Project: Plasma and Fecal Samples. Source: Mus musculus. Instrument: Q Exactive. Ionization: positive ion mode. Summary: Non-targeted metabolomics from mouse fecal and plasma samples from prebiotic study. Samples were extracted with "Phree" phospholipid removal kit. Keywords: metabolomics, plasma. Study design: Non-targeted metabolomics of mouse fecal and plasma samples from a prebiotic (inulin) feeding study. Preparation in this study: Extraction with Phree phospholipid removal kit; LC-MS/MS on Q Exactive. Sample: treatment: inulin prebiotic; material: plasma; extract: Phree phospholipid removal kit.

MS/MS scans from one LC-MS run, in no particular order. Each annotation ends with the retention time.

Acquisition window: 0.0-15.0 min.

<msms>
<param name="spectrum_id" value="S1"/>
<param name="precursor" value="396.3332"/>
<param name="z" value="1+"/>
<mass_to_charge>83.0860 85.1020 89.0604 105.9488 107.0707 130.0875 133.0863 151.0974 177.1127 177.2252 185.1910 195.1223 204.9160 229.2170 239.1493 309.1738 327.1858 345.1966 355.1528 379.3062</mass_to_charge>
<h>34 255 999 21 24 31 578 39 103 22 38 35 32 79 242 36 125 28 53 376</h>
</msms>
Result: Likely formula C20H42O6 ([M+NH4]+, ion C20H46NO6+). Likely class: Organooxygen compounds. It comes off at 9.2 min.
Candidates for C20H42O6 [M+NH4]+, with the chance of each: 2-[2-[2-[2-(2-decoxyethoxy)ethoxy]ethoxy]ethoxy]ethanol, CCCCCCCCCCOCCOCCOCCOCCOCCO, p=52% | CCCCC(C)CCCCOCCOCCOCCOCCOCCO, p=6% | CCCCCCC(C)CCOCCOCCOCCOCCOCCO, p=5% | CC(C)CCCCCCCOCCOCCOCCOCCOCCO, p=4% | CCCCCC(C)CCCOCCOCCOCCOCCOCCO, p=4% | other, p=29%
Peak assignments: m/z 85.1020 C6H13+ | m/z 89.0604 C4H9O2+ | m/z 133.0863 C6H13O3+ | m/z 177.1127 C8H17O4+ | m/z 239.1493 C10H23O6+ loss of C10H23N | m/z 379.3062 C20H43O6+ loss of NH3

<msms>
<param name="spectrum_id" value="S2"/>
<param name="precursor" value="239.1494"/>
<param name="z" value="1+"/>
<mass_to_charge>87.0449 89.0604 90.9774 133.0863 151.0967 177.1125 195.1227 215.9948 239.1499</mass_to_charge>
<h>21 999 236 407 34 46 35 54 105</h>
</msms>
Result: Composition C10H23O6+; not identified further. Possibly formed in the source. It comes off at 2.3 min.
Peak assignments: m/z 89.0604 C4H9O2+ loss of C6H14O4 | m/z 133.0863 C6H13O3+ loss of C4H10O3 | m/z 177.1125 C8H17O4+ loss of C2H6O2 | m/z 239.1499 C10H23O6+ precursor

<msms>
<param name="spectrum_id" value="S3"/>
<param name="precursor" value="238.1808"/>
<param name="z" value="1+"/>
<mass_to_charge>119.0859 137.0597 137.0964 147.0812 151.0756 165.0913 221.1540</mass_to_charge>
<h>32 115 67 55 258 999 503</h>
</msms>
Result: Composition C14H24NO2+; not identified further. It comes off at 9.1 min.
Peak assignments: m/z 137.0597 C8H9O2+ loss of C6H15N | m/z 137.0964 C9H13O+ loss of C5H11NO | m/z 151.0756 C9H11O2+ loss of C5H13N | m/z 165.0913 C10H13O2+ loss of C4H11N | m/z 221.1540 C14H21O2+ loss of NH3

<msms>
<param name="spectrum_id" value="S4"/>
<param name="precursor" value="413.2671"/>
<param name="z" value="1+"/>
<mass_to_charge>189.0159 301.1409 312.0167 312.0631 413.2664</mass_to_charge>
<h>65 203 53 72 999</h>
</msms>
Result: Likely formula C24H38O4 ([M+Na]+, ion C24H38NaO4+). Likely class: Benzene and substituted derivatives. It comes off at 6.1 min.
Candidates for C24H38O4 [M+Na]+, with the chance of each: Dioctyl Phthalate, CCCCCCCCOC(=O)c1ccccc1C(=O)OCCCCCCCC, p=44% | Diisooctyl phthalate, CC(C)CCCCCOC(=O)c1ccccc1C(=O)OCCCCCC(C)C, p=13% | bis(2-methylheptyl) benzene-1,2-dicarboxylate, CCCCCC(C)COC(=O)c1ccccc1C(=O)OCC(C)CCCCC, p=4% | CCCCCCC(C)OC(=O)c1ccccc1C(=O)OC(C)CCCCCC, p=3% | other, p=36%
Peak assignments: m/z 189.0159 C8H6NaO4+ | m/z 301.1409 C16H22NaO4+ loss of C8H16 | m/z 413.2664 C24H38NaO4+ precursor

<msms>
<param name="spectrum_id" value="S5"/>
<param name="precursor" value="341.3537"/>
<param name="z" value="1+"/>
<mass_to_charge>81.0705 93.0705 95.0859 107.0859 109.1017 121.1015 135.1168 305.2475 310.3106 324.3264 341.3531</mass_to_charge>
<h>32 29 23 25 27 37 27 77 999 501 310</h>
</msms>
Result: Likely formula C21H44N2O ([M+H]+, ion C21H45N2O+). Likely class: Fatty Acyls. It comes off at 9.8 min.
Peak assignments: m/z 310.3106 C20H40NO+ loss of CH5N | m/z 324.3264 C21H42NO+ loss of NH3 | m/z 341.3531 C21H45N2O+ precursor

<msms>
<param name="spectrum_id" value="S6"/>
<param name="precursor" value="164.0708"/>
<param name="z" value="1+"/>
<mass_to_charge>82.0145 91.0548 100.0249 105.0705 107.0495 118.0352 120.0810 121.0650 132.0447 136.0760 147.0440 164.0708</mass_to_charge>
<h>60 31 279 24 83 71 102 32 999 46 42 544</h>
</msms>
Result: Tentative composition C9H10NO2+. It comes off at 7.3 min.
Peak assignments: m/z 107.0495 C7H7O+ loss of C2H3NO | m/z 120.0810 C8H10N+ loss of CO2 | m/z 132.0447 C8H6NO+ loss of CH4O | m/z 136.0760 C8H10NO+ loss of CO | m/z 147.0440 C9H7O2+ loss of NH3 | m/z 164.0708 C9H10NO2+ precursor

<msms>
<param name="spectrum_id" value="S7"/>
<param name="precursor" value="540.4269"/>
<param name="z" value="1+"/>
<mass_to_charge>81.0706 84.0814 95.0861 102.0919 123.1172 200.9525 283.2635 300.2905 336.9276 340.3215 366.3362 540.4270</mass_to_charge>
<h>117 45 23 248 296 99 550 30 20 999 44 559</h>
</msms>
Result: Composition C31H58NO6+; not identified further. Likely class: Fatty Acyls. It comes off at 9.8 min.
Peak assignments: m/z 81.0706 C6H9+ | m/z 84.0814 C5H10N+ | m/z 102.0919 C5H12NO+ | m/z 123.1172 C9H15+ | m/z 283.2635 C18H35O2+ | m/z 340.3215 C21H42NO2+ | m/z 540.4270 C31H58NO6+ precursor

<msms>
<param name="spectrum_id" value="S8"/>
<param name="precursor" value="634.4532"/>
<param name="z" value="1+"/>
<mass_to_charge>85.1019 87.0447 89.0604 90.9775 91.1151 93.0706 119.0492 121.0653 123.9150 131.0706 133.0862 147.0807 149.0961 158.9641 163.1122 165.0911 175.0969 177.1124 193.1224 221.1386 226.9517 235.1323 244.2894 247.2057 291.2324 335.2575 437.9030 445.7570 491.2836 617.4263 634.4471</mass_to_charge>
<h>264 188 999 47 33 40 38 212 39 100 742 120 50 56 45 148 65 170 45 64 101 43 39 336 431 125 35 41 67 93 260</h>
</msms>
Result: [M+NH4]+, C33H60O10, CCCCCCCCCc1ccc(OCCOCCOCCOCCOCCOCCOCCOCCOCCO)cc1, Nonoxynol-9 [level 2]. (Benzenoids > Phenol ethers). It comes off at 9.7 min.
Peak assignments: m/z 85.1019 C6H13+ from *CCCCCC | m/z 87.0447 C4H7O2+ | m/z 89.0604 C4H9O2+ from *CCOCCO | m/z 93.0706 C7H9+ | m/z 119.0492 C8H7O+ | m/z 121.0653 C8H9O+ | m/z 131.0706 C6H11O3+ | m/z 133.0862 C6H13O3+ from *CCOCCOCCO | m/z 147.0807 C10H11O+ | m/z 149.0961 C10H13O+ | m/z 163.1122 C11H15O+ | m/z 165.0911 C10H13O2+ | m/z 175.0969 C8H15O4+ | m/z 177.1124 C8H17O4+ from *CCOCCOCCOCCO | m/z 193.1224 C12H17O2+ | m/z 221.1386 C10H21O5+ from *CCOCCOCCOCCOCCO | m/z 247.2057 C17H27O+ from *CCOc1ccc(CCCCCCCCC)cc1 | m/z 291.2324 C19H31O2+ from *CCOCCOc1ccc(CCCCCCCCC)cc1 | m/z 617.4263 C33H61O10+ loss of NH3 | m/z 634.4471 C33H64NO10+ precursor

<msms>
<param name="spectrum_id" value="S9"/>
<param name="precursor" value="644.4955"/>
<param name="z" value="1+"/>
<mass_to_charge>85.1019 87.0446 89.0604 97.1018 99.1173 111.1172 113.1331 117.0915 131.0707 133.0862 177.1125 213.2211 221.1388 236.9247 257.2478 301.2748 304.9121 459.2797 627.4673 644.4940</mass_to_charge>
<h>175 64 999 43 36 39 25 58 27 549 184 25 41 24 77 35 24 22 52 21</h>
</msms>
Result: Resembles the [M+NH4]+ spectrum of Polidocanol (CCCCCCCCCCCCOCCOCCOCCOCCOCCOCCOCCOCCOCCO, m/z 600.4681); the precursor differs by +C2H4O. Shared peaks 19, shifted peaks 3. Ion C32H70NO11+, neutral C32H66O11. The formula is firmer than the structure. It comes off at 9.8 min.
Peak assignments: m/z 85.1019 C6H13+ | m/z 87.0446 C4H7O2+ | m/z 89.0604 C4H9O2+ | m/z 97.1018 C7H13+ | m/z 99.1173 C7H15+ | m/z 111.1172 C8H15+ | m/z 113.1331 C8H17+ | m/z 117.0915 C6H13O2+ | m/z 131.0707 C6H11O3+ | m/z 133.0862 C6H13O3+ | m/z 177.1125 C8H17O4+ | m/z 213.2211 C14H29O+ | m/z 221.1388 C10H21O5+ | m/z 257.2478 C16H33O2+ | m/z 301.2748 C18H37O3+ | m/z 459.2797 C20H43O11+ loss of C12H27N | m/z 627.4673 C32H67O11+ loss of NH3 | m/z 644.4940 C32H70NO11+ precursor

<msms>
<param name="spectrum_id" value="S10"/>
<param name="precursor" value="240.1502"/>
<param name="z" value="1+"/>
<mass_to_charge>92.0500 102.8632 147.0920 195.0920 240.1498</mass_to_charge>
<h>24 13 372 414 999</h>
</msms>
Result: Likely formula C15H17N3 ([M+H]+, ion C15H18N3+). It comes off at 4.5 min.
Candidates for C15H17N3 [M+H]+, with the chance of each: 1,1-dimethyl-2,3-diphenylguanidine, CN(C)C(=Nc1ccccc1)Nc1ccccc1, p=43% | other, p=57%
Peak assignments: m/z 92.0500 C6H6N+ loss of C9H12N2 | m/z 147.0920 C9H11N2+ loss of C6H7N | m/z 195.0920 C13H11N2+ loss of C2H7N | m/z 240.1498 C15H18N3+ precursor

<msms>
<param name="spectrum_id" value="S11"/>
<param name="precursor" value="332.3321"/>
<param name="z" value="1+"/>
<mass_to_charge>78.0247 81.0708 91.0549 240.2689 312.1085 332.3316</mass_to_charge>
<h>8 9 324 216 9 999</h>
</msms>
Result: Composition C23H42N+; not identified further. Likely class: Benzene and substituted derivatives. It comes off at 9.7 min.
Peak assignments: m/z 91.0549 C7H7+ | m/z 240.2689 C16H34N+ loss of C7H8 | m/z 332.3316 C23H42N+ precursor

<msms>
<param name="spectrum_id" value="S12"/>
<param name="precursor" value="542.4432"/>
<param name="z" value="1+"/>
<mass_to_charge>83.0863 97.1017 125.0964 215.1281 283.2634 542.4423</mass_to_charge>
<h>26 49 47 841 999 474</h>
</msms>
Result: Tentative composition C31H60NO6+. It comes off at 9.8 min.
Peak assignments: m/z 97.1017 C7H13+ | m/z 125.0964 C8H13O+ | m/z 215.1281 C11H19O4+ | m/z 283.2634 C18H35O2+ | m/z 542.4423 C31H60NO6+ precursor

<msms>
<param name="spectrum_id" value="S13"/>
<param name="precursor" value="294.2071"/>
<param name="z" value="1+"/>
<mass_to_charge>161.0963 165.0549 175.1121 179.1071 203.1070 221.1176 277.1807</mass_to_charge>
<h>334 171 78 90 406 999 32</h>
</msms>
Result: Composition C17H28NO3+; not identified further. Likely class: Benzene and substituted derivatives. It comes off at 9.4 min.
Peak assignments: m/z 161.0963 C11H13O+ loss of C6H15NO2 | m/z 165.0549 C9H9O3+ loss of C8H19N | m/z 175.1121 C12H15O+ loss of C5H13NO2 | m/z 179.1071 C11H15O2+ loss of C6H13NO | m/z 221.1176 C13H17O3+ loss of C4H11N

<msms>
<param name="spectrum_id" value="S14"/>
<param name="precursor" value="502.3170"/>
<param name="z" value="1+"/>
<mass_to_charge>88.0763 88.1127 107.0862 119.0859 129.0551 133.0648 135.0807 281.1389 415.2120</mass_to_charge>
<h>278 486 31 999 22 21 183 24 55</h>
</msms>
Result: Level 4: C29H44NO6+. It comes off at 8.3 min.
Peak assignments: m/z 119.0859 C9H11+ | m/z 135.0807 C9H11O+ | m/z 415.2120 C24H31O6+ loss of C5H13N

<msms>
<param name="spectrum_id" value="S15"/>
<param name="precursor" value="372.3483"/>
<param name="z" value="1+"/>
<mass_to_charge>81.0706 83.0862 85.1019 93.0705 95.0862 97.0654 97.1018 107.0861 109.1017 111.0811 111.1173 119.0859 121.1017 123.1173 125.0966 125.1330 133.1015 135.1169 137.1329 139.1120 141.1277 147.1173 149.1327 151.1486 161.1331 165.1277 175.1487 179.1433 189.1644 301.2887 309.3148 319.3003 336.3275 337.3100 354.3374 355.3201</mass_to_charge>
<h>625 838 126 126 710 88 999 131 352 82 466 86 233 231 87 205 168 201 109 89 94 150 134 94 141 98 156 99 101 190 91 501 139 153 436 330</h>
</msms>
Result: Composition C22H46NO3+; not identified further. It comes off at 9.5 min.
Peak assignments: m/z 81.0706 C6H9+ | m/z 83.0862 C6H11+ | m/z 85.1019 C6H13+ | m/z 93.0705 C7H9+ | m/z 95.0862 C7H11+ | m/z 97.0654 C6H9O+ | m/z 97.1018 C7H13+ | m/z 107.0861 C8H11+ | m/z 109.1017 C8H13+ | m/z 111.0811 C7H11O+ | m/z 111.1173 C8H15+ | m/z 119.0859 C9H11+ | m/z 121.1017 C9H13+ | m/z 123.1173 C9H15+ | m/z 125.0966 C8H13O+ | m/z 125.1330 C9H17+ | m/z 133.1015 C10H13+ | m/z 135.1169 C10H15+ | m/z 137.1329 C10H17+ | m/z 139.1120 C9H15O+ | m/z 141.1277 C9H17O+ | m/z 147.1173 C11H15+ | m/z 149.1327 C11H17+ | m/z 151.1486 C11H19+ | m/z 161.1331 C12H17+ | m/z 165.1277 C11H17O+ | m/z 175.1487 C13H19+ loss of C9H27NO3 | m/z 179.1433 C12H19O+ loss of C10H27NO2 | m/z 189.1644 C14H21+ loss of C8H25NO3 | m/z 319.3003 C22H39O+ loss of 2 H2O + NH3 | m/z 336.3275 C22H42NO+ loss of 2 H2O | m/z 337.3100 C22H41O2+ loss of H2O + NH3 | m/z 354.3374 C22H44NO2+ loss of H2O

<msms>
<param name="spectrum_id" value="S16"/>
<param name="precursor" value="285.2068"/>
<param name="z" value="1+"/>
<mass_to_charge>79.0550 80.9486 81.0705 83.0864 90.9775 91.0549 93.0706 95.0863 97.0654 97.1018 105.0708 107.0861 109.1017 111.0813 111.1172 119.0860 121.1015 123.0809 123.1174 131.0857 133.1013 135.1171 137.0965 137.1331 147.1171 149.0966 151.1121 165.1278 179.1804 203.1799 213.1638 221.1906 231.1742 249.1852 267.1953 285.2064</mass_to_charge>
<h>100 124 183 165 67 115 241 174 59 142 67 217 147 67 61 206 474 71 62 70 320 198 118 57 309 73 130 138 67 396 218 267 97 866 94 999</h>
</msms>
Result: Composition C16H29O4+; not identified further. It comes off at 8.4 min.
Peak assignments: m/z 79.0550 C6H7+ | m/z 81.0705 C6H9+ | m/z 83.0864 C6H11+ | m/z 91.0549 C7H7+ loss of C9H22O4 | m/z 93.0706 C7H9+ loss of C9H20O4 | m/z 95.0863 C7H11+ loss of C9H18O4 | m/z 97.0654 C6H9O+ loss of C10H20O3 | m/z 97.1018 C7H13+ loss of C9H16O4 | m/z 105.0708 C8H9+ loss of C8H20O4 | m/z 107.0861 C8H11+ loss of C8H18O4 | m/z 109.1017 C8H13+ loss of C8H16O4 | m/z 111.0813 C7H11O+ loss of C9H18O3 | m/z 111.1172 C8H15+ loss of C8H14O4 | m/z 119.0860 C9H11+ loss of C7H18O4 | m/z 121.1015 C9H13+ loss of C7H16O4 | m/z 123.0809 C8H11O+ loss of C8H18O3 | m/z 123.1174 C9H15+ loss of C7H14O4 | m/z 131.0857 C10H11+ loss of C6H18O4 | m/z 133.1013 C10H13+ loss of C6H16O4 | m/z 135.1171 C10H15+ loss of C6H14O4 | m/z 137.0965 C9H13O+ loss of C7H16O3 | m/z 137.1331 C10H17+ loss of C6H12O4 | m/z 147.1171 C11H15+ loss of C5H14O4 | m/z 149.0966 C10H13O+ loss of C6H16O3 | m/z 151.1121 C10H15O+ loss of C6H14O3 | m/z 165.1278 C11H17O+ loss of C5H12O3 | m/z 179.1804 C13H23+ loss of C3H6O4 | m/z 203.1799 C15H23+ loss of CH6O4 | m/z 213.1638 C16H21+ loss of H8O4 | m/z 221.1906 C15H25O+ loss of CH2O2 + H2O | m/z 231.1742 C16H23O+ loss of 3 H2O | m/z 249.1852 C16H25O2+ loss of 2 H2O | m/z 285.2064 C16H29O4+ precursor
